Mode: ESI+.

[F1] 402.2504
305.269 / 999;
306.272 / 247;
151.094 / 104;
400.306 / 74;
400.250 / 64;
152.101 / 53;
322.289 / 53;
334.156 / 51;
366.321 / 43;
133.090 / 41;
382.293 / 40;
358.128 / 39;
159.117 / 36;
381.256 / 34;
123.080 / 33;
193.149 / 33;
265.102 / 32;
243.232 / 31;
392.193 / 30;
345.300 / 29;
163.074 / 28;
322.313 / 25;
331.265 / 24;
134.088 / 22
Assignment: Ion formula C17H40NO7S+; adduct and structure open. Another ion of the same compound would help confirm this. Elutes at 333 s.
Peaks:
305.269 C17H37O4+

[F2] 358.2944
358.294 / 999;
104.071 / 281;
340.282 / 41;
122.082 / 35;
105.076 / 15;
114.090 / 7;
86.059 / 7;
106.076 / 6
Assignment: Ion formula C20H40NO4+; adduct and structure open. Elutes at 340 s.
Peaks:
104.071 C4H10NO2+
122.082 C4H12NO3+
340.282 C20H38NO3+
358.294 precursor

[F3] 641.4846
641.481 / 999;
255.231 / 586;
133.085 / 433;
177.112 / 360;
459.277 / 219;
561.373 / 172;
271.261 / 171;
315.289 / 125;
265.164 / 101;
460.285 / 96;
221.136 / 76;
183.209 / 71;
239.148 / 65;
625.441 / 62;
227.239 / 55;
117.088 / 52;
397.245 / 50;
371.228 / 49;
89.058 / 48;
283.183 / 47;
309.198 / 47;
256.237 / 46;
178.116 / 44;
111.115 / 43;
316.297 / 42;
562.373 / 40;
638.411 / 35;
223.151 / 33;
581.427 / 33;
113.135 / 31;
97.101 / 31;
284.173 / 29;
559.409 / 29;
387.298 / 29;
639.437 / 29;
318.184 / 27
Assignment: C33H69O11+; most likely C33H68O11 as [M+H]+. No structure assigned. Likely class: Organooxygen compounds. Elutes at 418 s.
Chance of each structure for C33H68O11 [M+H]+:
C13-Alcohol-10-ethoxylate, CCCCCCCCCCCCCOCCOCCOCCOCCOCCOCCOCCOCCOCCOCCO 0.24
CC(C)CCCCCCCCCCOCCOCCOCCOCCOCCOCCOCCOCCOCCOCCO 0.06
not listed 0.70
Peaks:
89.058 C4H9O2+
97.101 C7H13+
111.115 C8H15+
133.085 C6H13O3+
177.112 C8H17O4+
239.148 C10H23O6+
255.231 C16H31O2+
265.164 C12H25O6+
271.261 C17H35O2+
315.289 C19H39O3+
371.228 C16H35O9+
397.245 C18H37O9+
459.277 C20H43O11+
581.427 C30H61O10+
641.481 precursor

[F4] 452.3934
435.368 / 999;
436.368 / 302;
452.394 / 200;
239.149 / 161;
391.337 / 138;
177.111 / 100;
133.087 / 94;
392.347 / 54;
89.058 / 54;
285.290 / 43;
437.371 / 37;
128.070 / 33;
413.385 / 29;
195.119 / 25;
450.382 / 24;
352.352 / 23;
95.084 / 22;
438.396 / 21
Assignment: Ion formula C24H54NO6+; adduct and structure open. Another ion of the same compound would help confirm this. Elutes at 445 s.
Peaks:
239.149 C10H23O6+
435.368 C24H51O6+
452.394 precursor

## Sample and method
Organism or sample type: Homo sapiens
Acquired on: maXis
Preparation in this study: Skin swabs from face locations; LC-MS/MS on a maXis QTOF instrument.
Treatment: Colgate facial cleanser
Time: day 1, 24 hours after first use
Material: facial skin swab
Project: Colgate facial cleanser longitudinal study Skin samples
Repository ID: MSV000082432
